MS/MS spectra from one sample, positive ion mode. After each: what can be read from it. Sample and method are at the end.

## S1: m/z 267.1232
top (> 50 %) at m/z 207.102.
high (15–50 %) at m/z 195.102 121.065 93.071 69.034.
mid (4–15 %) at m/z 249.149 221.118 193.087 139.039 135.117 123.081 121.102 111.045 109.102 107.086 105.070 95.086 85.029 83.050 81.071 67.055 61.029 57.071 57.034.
Ion formula C14H19O5+; adduct and structure open. Elutes at 14.7 min.
Peak assignments: 221.118 C13H17O3+ (loss of CH2O2) | 207.102 C12H15O3+ (loss of C2H4O2) | 195.102 C11H15O3+ (loss of C3H4O2) | 193.087 C11H13O3+ (loss of C3H6O2) | 139.039 C7H7O3+ | 135.117 C10H15+ | 123.081 C8H11O+ | 121.102 C9H13+ | 121.065 C8H9O+ | 111.045 C6H7O2+ | 109.102 C8H13+ | 107.086 C8H11+ | 105.070 C8H9+ | 95.086 C7H11+ | 93.071 C7H9+ | 85.029 C4H5O2+ | 83.050 C5H7O+ | 81.071 C6H9+ | 69.034 C4H5O+ | 67.055 C5H7+ | 61.029 C2H5O2+ | 57.071 C4H9+ | 57.034 C3H5O+

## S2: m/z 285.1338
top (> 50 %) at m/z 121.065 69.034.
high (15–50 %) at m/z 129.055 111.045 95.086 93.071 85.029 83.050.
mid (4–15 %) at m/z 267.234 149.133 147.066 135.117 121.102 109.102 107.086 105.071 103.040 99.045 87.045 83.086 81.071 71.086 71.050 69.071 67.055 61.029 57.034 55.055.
Ion formula C14H21O6+; adduct and structure open. Elutes at 14.7 min.
Peak assignments: 149.133 C11H17+ | 147.066 C6H11O4+ | 135.117 C10H15+ | 129.055 C6H9O3+ | 121.102 C9H13+ | 121.065 C8H9O+ | 111.045 C6H7O2+ | 109.102 C8H13+ | 107.086 C8H11+ | 105.071 C8H9+ | 103.040 C4H7O3+ | 99.045 C5H7O2+ | 95.086 C7H11+ | 93.071 C7H9+ | 87.045 C4H7O2+ | 85.029 C4H5O2+ | 83.086 C6H11+ | 83.050 C5H7O+ | 81.071 C6H9+ | 71.086 C5H11+ | 71.050 C4H7O+ | 69.071 C5H9+ | 69.034 C4H5O+ | 67.055 C5H7+ | 61.029 C2H5O2+ | 57.034 C3H5O+ | 55.055 C4H7+

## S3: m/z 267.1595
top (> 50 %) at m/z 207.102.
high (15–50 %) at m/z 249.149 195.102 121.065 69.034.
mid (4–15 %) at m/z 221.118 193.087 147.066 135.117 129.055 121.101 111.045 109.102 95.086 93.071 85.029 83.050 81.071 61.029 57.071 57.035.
Ion formula C15H23O4+; adduct and structure open. Elutes at 14.7 min.
Peak assignments: 249.149 C15H21O3+ (loss of H2O) | 221.118 C13H17O3+ (loss of C2H6O) | 207.102 C12H15O3+ (loss of C3H8O) | 195.102 C11H15O3+ (loss of C4H8O) | 193.087 C11H13O3+ (loss of C4H10O) | 147.066 C6H11O4+ | 135.117 C10H15+ | 129.055 C6H9O3+ | 121.101 C9H13+ | 121.065 C8H9O+ | 111.045 C6H7O2+ | 109.102 C8H13+ | 95.086 C7H11+ | 93.071 C7H9+ | 85.029 C4H5O2+ | 83.050 C5H7O+ | 81.071 C6H9+ | 69.034 C4H5O+ | 61.029 C2H5O2+ | 57.071 C4H9+ | 57.035 C3H5O+

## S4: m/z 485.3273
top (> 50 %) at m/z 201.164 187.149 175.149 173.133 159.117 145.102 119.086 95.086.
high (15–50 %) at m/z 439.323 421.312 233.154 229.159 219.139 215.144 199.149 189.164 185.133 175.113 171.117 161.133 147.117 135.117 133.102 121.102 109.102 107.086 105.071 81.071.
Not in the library, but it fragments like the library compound (C=C(C)C1CCC2(C(=O)O)CCC3(C)C(CCC4C5(C)CCC(=O)C(C)(C)C5C(O)CC43C)C12) offset by +13.9793 = +O -H2. That gives C30H44O5 ([M+H]+). Reads as CH2 oxidized to a carbonyl. The formula is firmer than the structure. Elutes at 14.7 min.
Peak assignments: 421.312 C29H41O2+ (loss of CH2O2 + H2O) | 233.154 C15H21O2+ | 229.159 C16H21O+ | 219.139 C14H19O2+ | 215.144 C15H19O+ | 201.164 C15H21+ | 199.149 C15H19+ | 189.164 C14H21+ | 187.149 C14H19+ | 185.133 C14H17+ | 175.149 C13H19+ | 175.113 C12H15O+ | 173.133 C13H17+ | 171.117 C13H15+ | 161.133 C12H17+ | 159.117 C12H15+ | 147.117 C11H15+ | 145.102 C11H13+ | 135.117 C10H15+ | 133.102 C10H13+ | 121.102 C9H13+ | 119.086 C9H11+ | 109.102 C8H13+ | 107.086 C8H11+ | 105.071 C8H9+ | 95.086 C7H11+ | 81.071 C6H9+

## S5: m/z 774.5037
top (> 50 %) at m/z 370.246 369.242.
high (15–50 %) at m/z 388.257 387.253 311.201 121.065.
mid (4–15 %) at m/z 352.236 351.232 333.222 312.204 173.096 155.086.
Unassigned. Elutes at 14.7 min.

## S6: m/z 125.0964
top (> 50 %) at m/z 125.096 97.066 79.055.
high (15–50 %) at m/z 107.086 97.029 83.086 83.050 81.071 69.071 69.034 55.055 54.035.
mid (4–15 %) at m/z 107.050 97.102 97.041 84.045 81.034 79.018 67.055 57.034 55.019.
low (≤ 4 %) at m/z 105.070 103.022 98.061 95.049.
Ion formula C8H13O+; adduct and structure open. Elutes at 14.7 min.
Peak assignments: 125.096 C8H13O+ (precursor) | 107.086 C8H11+ (loss of H2O) | 97.102 C7H13+ (loss of CO) | 97.066 C6H9O+ (loss of C2H4) | 95.049 C6H7O+ (loss of C2H6) | 83.086 C6H11+ (loss of C2H2O) | 83.050 C5H7O+ (loss of C3H6) | 81.071 C6H9+ (loss of C2H4O) | 81.034 C5H5O+ (loss of C3H8) | 79.055 C6H7+ (loss of C2H6O) | 69.071 C5H9+ (loss of C3H4O) | 69.034 C4H5O+ (loss of C4H8) | 67.055 C5H7+ (loss of C3H6O) | 57.034 C3H5O+ (loss of C5H8) | 55.055 C4H7+ (loss of C4H6O) | 55.019 C3H3O+ (loss of C5H10)

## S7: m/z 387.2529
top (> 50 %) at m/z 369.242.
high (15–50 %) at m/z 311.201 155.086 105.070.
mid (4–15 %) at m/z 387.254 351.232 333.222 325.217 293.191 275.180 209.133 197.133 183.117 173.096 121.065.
Ion formula C24H35O4+; adduct and structure open. Elutes at 14.7 min.
Peak assignments: 387.254 C24H35O4+ (precursor) | 369.242 C24H33O3+ (loss of H2O) | 351.232 C24H31O2+ (loss of 2 H2O) | 333.222 C24H29O+ (loss of 3 H2O) | 325.217 C22H29O2+ (loss of C2H6O2) | 311.201 C21H27O2+ (loss of C3H8O2) | 293.191 C21H25O+ (loss of C3H10O3) | 275.180 C21H23+ | 209.133 C16H17+ | 197.133 C15H17+ | 183.117 C14H15+ | 173.096 C12H13O+ | 155.086 C12H11+ | 121.065 C8H9O+ | 105.070 C8H9+

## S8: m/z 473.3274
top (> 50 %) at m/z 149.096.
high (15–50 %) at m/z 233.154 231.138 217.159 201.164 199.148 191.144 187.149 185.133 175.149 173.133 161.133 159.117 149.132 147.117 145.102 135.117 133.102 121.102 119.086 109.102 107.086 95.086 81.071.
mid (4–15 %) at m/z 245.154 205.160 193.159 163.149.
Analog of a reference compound (C=C(C)C1CCC2(C(=O)O)CCC3(C)C(CCC4C5(C)CCC(=O)C(C)(C)C5C(O)CC43C)C12); mass difference +1.9793, +O -CH2. Ion C29H45O5+, neutral C29H44O5. The scaffold is a hypothesis. Elutes at 14.7 min.
Peak assignments: 233.154 C15H21O2+ | 217.159 C15H21O+ | 205.160 C14H21O+ | 201.164 C15H21+ | 199.148 C15H19+ | 193.159 C13H21O+ | 191.144 C13H19O+ | 187.149 C14H19+ | 185.133 C14H17+ | 175.149 C13H19+ | 173.133 C13H17+ | 163.149 C12H19+ | 161.133 C12H17+ | 159.117 C12H15+ | 149.132 C11H17+ | 149.096 C10H13O+ | 147.117 C11H15+ | 145.102 C11H13+ | 135.117 C10H15+ | 133.102 C10H13+ | 121.102 C9H13+ | 119.086 C9H11+ | 109.102 C8H13+ | 107.086 C8H11+ | 95.086 C7H11+ | 81.071 C6H9+

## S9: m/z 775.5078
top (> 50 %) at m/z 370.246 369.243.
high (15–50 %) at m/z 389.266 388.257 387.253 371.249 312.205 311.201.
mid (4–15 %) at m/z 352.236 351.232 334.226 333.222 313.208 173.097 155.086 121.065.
No confident match or formula. Elutes at 14.7 min.

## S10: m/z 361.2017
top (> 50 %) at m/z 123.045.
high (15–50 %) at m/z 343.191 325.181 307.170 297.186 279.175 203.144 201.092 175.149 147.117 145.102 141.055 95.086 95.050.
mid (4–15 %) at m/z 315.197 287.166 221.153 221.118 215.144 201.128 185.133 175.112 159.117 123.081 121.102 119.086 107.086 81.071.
Ion formula C21H29O5+; adduct and structure open. Elutes at 14.7 min.
Peak assignments: 343.191 C21H27O4+ (loss of H2O) | 325.181 C21H25O3+ (loss of 2 H2O) | 315.197 C20H27O3+ (loss of CH2O2) | 307.170 C21H23O2+ (loss of 3 H2O) | 297.186 C20H25O2+ (loss of CH2O2 + H2O) | 287.166 C18H23O3+ (loss of C3H6O2) | 279.175 C20H23O+ (loss of CH6O4) | 221.118 C13H17O3+ | 215.144 C15H19O+ | 203.144 C14H19O+ | 201.128 C14H17O+ | 201.092 C13H13O2+ | 185.133 C14H17+ | 175.149 C13H19+ | 175.112 C12H15O+ | 159.117 C12H15+ | 147.117 C11H15+ | 145.102 C11H13+ | 141.055 C7H9O3+ | 123.081 C8H11O+ | 123.045 C7H7O2+ | 121.102 C9H13+ | 119.086 C9H11+ | 107.086 C8H11+ | 95.086 C7H11+ | 95.050 C6H7O+ | 81.071 C6H9+

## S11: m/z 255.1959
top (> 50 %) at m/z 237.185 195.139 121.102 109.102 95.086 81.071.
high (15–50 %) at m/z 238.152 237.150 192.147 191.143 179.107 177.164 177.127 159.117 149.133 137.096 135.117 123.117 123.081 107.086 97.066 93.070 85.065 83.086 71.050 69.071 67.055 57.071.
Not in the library, but it fragments like b-Caryophyllene oxide (C=C1CCC2OC2(C)CCC2C1CC2(C)C) offset by +34.0055 = +H2O2. Likely C15H26O3, observed as [M+H]+. The scaffold is a hypothesis. Elutes at 14.8 min.
Peak assignments: 237.185 C15H25O2+ (loss of H2O) | 195.139 C12H19O2+ (loss of C3H8O) | 177.164 C13H21+ (loss of C2H6O3) | 159.117 C12H15+ (loss of C3H12O3) | 149.133 C11H17+ | 137.096 C9H13O+ | 135.117 C10H15+ | 123.117 C9H15+ | 123.081 C8H11O+ | 121.102 C9H13+ | 109.102 C8H13+ | 107.086 C8H11+ | 97.066 C6H9O+ | 95.086 C7H11+ | 93.070 C7H9+ | 85.065 C5H9O+ | 83.086 C6H11+ | 81.071 C6H9+ | 71.050 C4H7O+ | 69.071 C5H9+ | 67.055 C5H7+ | 57.071 C4H9+

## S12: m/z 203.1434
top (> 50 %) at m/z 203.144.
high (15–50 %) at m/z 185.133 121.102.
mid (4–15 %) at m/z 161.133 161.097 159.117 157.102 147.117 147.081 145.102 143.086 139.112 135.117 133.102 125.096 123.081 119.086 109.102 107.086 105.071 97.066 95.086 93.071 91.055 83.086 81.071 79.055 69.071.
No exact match. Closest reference: Sclareolide, CC1(C)CCCC2(C)C1CCC1(C)OC(=O)CC12 ([M+H-H2O]+ 233.1900), shifted by -30.0470 (-C2H6). Ion formula C14H19O+. Treat the relationship as a lead only. Possibly an in-source product of S10. Elutes at 14.8 min.
Peak assignments: 203.144 C14H19O+ (precursor) | 185.133 C14H17+ (loss of H2O) | 161.133 C12H17+ (loss of C2H2O) | 161.097 C11H13O+ (loss of C3H6) | 159.117 C12H15+ (loss of C2H4O) | 157.102 C12H13+ (loss of C2H6O) | 147.117 C11H15+ (loss of C3H4O) | 147.081 C10H11O+ (loss of C4H8) | 145.102 C11H13+ (loss of C3H6O) | 143.086 C11H11+ (loss of C3H8O) | 135.117 C10H15+ (loss of C4H4O) | 133.102 C10H13+ (loss of C4H6O) | 125.096 C8H13O+ (loss of C6H6) | 123.081 C8H11O+ (loss of C6H8) | 121.102 C9H13+ (loss of C5H6O) | 119.086 C9H11+ (loss of C5H8O) | 109.102 C8H13+ (loss of C6H6O) | 107.086 C8H11+ (loss of C6H8O) | 105.071 C8H9+ (loss of C6H10O) | 97.066 C6H9O+ | 95.086 C7H11+ | 93.071 C7H9+ | 91.055 C7H7+ | 83.086 C6H11+ | 81.071 C6H9+ | 79.055 C6H7+ | 69.071 C5H9+

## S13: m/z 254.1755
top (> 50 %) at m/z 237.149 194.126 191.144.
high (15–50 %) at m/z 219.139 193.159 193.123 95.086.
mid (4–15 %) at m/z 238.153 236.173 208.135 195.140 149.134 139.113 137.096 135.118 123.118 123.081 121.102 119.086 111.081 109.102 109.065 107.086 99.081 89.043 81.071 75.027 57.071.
Ion C14H24NO3+, likely [M+NH4]+ of C14H20O3; structure open. Elutes at 14.8 min.
Peak assignments: 237.149 C14H21O3+ (loss of NH3) | 219.139 C14H19O2+ (loss of H2O + NH3) | 208.135 C12H18NO2+ (loss of C2H6O) | 195.140 C12H19O2+ (loss of C2H5NO) | 193.159 C13H21O+ (loss of CH3NO2) | 193.123 C12H17O2+ (loss of C2H7NO) | 191.144 C13H19O+ (loss of CH5NO2) | 149.134 C11H17+ | 139.113 C9H15O+ | 137.096 C9H13O+ | 135.118 C10H15+ | 123.118 C9H15+ | 123.081 C8H11O+ | 121.102 C9H13+ | 119.086 C9H11+ | 111.081 C7H11O+ | 109.102 C8H13+ | 109.065 C7H9O+ | 107.086 C8H11+ | 99.081 C6H11O+ | 95.086 C7H11+ | 81.071 C6H9+ | 57.071 C4H9+

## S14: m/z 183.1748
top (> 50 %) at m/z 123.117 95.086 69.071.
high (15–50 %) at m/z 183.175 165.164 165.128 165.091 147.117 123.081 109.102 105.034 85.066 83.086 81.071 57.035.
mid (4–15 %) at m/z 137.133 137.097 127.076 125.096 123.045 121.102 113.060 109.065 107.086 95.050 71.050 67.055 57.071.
Ion C12H23O+, likely [M+H]+ of C12H22O; structure open. Elutes at 14.8 min.
Peak assignments: 183.175 C12H23O+ (precursor) | 165.164 C12H21+ (loss of H2O) | 137.133 C10H17+ (loss of C2H6O) | 125.096 C8H13O+ (loss of C4H10) | 123.117 C9H15+ (loss of C3H8O) | 121.102 C9H13+ (loss of C3H10O) | 109.102 C8H13+ (loss of C4H10O) | 95.086 C7H11+ (loss of C5H12O) | 85.066 C5H9O+ (loss of C7H14) | 83.086 C6H11+ | 81.071 C6H9+ | 71.050 C4H7O+ | 69.071 C5H9+ | 67.055 C5H7+ | 57.071 C4H9+ | 57.035 C3H5O+

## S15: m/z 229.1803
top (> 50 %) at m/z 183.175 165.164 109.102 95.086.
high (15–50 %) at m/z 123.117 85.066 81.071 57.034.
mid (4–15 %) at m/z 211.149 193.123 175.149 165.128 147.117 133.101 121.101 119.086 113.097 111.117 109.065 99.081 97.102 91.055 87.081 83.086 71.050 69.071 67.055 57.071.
Ion C13H25O3+, likely [M+H]+ of C13H24O3; structure open. Elutes at 14.8 min.
Peak assignments: 183.175 C12H23O+ (loss of CH2O2) | 175.149 C13H19+ (loss of 3 H2O) | 165.164 C12H21+ (loss of CH2O2 + H2O) | 165.128 C11H17O+ (loss of C2H8O2) | 147.117 C11H15+ (loss of C2H10O3) | 133.101 C10H13+ (loss of C3H12O3) | 123.117 C9H15+ | 121.101 C9H13+ | 119.086 C9H11+ | 113.097 C7H13O+ | 111.117 C8H15+ | 109.102 C8H13+ | 109.065 C7H9O+ | 99.081 C6H11O+ | 97.102 C7H13+ | 95.086 C7H11+ | 91.055 C7H7+ | 87.081 C5H11O+ | 85.066 C5H9O+ | 83.086 C6H11+ | 81.071 C6H9+ | 71.050 C4H7O+ | 69.071 C5H9+ | 67.055 C5H7+ | 57.071 C4H9+ | 57.034 C3H5O+
Possible structures for C13H24O3 [M+H]+ (probability): 12-keto tridecanoic acid, CC(=O)CCCCCCCCCCC(=O)O: 0.15 | something else: 0.85

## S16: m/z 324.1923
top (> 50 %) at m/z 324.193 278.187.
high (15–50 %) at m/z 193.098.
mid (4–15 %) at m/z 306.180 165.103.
Ion C16H26N3O4+, likely [M+H]+ of C16H25N3O4; structure open. Elutes at 14.8 min.
Peak assignments: 324.193 C16H26N3O4+ (precursor) | 278.187 C15H24N3O2+ (loss of CH2O2) | 193.098 C10H13N2O2+ | 165.103 C9H13N2O+

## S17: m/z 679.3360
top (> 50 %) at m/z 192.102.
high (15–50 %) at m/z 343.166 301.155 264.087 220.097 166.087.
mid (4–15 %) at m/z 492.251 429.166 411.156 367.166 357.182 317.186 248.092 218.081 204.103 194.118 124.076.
No annotation. Elutes at 14.8 min.

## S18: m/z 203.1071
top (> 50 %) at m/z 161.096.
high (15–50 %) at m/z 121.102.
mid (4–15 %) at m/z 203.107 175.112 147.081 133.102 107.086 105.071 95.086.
Ion formula C13H15O2+; adduct and structure open. Elutes at 14.9 min.
Peak assignments: 203.107 C13H15O2+ (precursor) | 175.112 C12H15O+ (loss of CO) | 161.096 C11H13O+ (loss of C2H2O) | 147.081 C10H11O+ (loss of C3H4O) | 133.102 C10H13+ (loss of C3H2O2) | 121.102 C9H13+ (loss of C4H2O2) | 107.086 C8H11+ (loss of C5H4O2) | 105.071 C8H9+ (loss of C5H6O2) | 95.086 C7H11+

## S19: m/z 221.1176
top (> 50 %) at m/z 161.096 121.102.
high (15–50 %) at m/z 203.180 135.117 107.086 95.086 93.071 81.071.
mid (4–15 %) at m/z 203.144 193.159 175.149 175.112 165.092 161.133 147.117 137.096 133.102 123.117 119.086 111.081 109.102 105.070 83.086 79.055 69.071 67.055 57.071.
Ion formula C13H17O3+; adduct and structure open. Elutes at 14.9 min.
Peak assignments: 175.112 C12H15O+ (loss of CH2O2) | 165.092 C10H13O2+ (loss of C3H4O) | 161.096 C11H13O+ (loss of C2H4O2) | 147.117 C11H15+ (loss of C2H2O3) | 137.096 C9H13O+ (loss of C4H4O2) | 135.117 C10H15+ (loss of C3H2O3) | 133.102 C10H13+ (loss of C3H4O3) | 123.117 C9H15+ (loss of C4H2O3) | 121.102 C9H13+ | 119.086 C9H11+ | 111.081 C7H11O+ | 109.102 C8H13+ | 107.086 C8H11+ | 105.070 C8H9+ | 95.086 C7H11+ | 93.071 C7H9+ | 83.086 C6H11+ | 81.071 C6H9+ | 79.055 C6H7+ | 69.071 C5H9+ | 67.055 C5H7+ | 57.071 C4H9+

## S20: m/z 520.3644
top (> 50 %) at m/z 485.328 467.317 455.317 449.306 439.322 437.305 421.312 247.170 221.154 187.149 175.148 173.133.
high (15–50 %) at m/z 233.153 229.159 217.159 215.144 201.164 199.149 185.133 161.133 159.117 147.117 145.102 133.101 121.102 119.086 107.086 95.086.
Ion formula C30H50NO6+; adduct and structure open. Elutes at 14.9 min.
Peak assignments: 485.328 C30H45O5+ (loss of H2O + NH3) | 467.317 C30H43O4+ (loss of 2 H2O + NH3) | 455.317 C29H43O4+ (loss of CH7NO2) | 449.306 C30H41O3+ (loss of H9NO3) | 439.322 C29H43O3+ (loss of CH7NO3) | 437.305 C29H41O3+ (loss of CH9NO3) | 421.312 C29H41O2+ (loss of CH9NO4) | 247.170 C16H23O2+ | 233.153 C15H21O2+ | 229.159 C16H21O+ | 221.154 C14H21O2+ | 217.159 C15H21O+ | 215.144 C15H19O+ | 201.164 C15H21+ | 199.149 C15H19+ | 187.149 C14H19+ | 185.133 C14H17+ | 175.148 C13H19+ | 173.133 C13H17+ | 161.133 C12H17+ | 159.117 C12H15+ | 147.117 C11H15+ | 145.102 C11H13+ | 133.101 C10H13+ | 121.102 C9H13+ | 119.086 C9H11+ | 107.086 C8H11+ | 95.086 C7H11+

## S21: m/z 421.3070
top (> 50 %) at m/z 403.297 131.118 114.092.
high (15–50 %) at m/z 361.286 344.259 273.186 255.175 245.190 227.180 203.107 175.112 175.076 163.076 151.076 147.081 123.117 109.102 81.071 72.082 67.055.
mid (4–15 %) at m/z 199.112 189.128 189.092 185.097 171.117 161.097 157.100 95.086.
Tentative composition C24H41N2O4+. Elutes at 14.9 min.
Peak assignments: 403.297 C24H39N2O3+ (loss of H2O) | 361.286 C22H37N2O2+ (loss of C2H4O2) | 344.259 C22H34NO2+ (loss of C2H7NO2) | 273.186 C18H25O2+ | 245.190 C17H25O+ | 227.180 C17H23+ | 203.107 C13H15O2+ | 199.112 C14H15O+ | 189.128 C13H17O+ | 189.092 C12H13O2+ | 185.097 C13H13O+ | 175.112 C12H15O+ | 175.076 C11H11O2+ | 171.117 C13H15+ | 163.076 C10H11O2+ | 161.097 C11H13O+ | 151.076 C9H11O2+ | 147.081 C10H11O+ | 131.118 C6H15N2O+ | 123.117 C9H15+ | 114.092 C6H12NO+ | 109.102 C8H13+ | 95.086 C7H11+ | 81.071 C6H9+ | 72.082 C4H10N+ | 67.055 C5H7+

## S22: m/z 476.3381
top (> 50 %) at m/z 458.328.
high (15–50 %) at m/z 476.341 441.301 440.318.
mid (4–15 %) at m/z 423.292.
Ion formula C28H46NO5+; adduct and structure open. Elutes at 14.9 min.
Peak assignments: 476.341 C28H46NO5+ (precursor) | 458.328 C28H44NO4+ (loss of H2O) | 441.301 C28H41O4+ (loss of H2O + NH3) | 440.318 C28H42NO3+ (loss of 2 H2O) | 423.292 C28H39O3+ (loss of 2 H2O + NH3)

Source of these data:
Organism: Mus musculus
MS platform: Q-Exactive
Preparation in this study: Fecal samples; nanoLC (EASY nLC-1000) with C18 pre-column and 15 cm self-packed column, 0.1% formic acid/80% acetonitrile gradient; Q-Exactive, data-dependent Top 10, HCD NCE 30.
Study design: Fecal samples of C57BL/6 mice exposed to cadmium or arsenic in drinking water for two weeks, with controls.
Medium: drinking water
Material: feces
Strain: C57BL/6
Method: nanoLC Q-Exactive positive DDA
Time: 2 weeks exposure
Study: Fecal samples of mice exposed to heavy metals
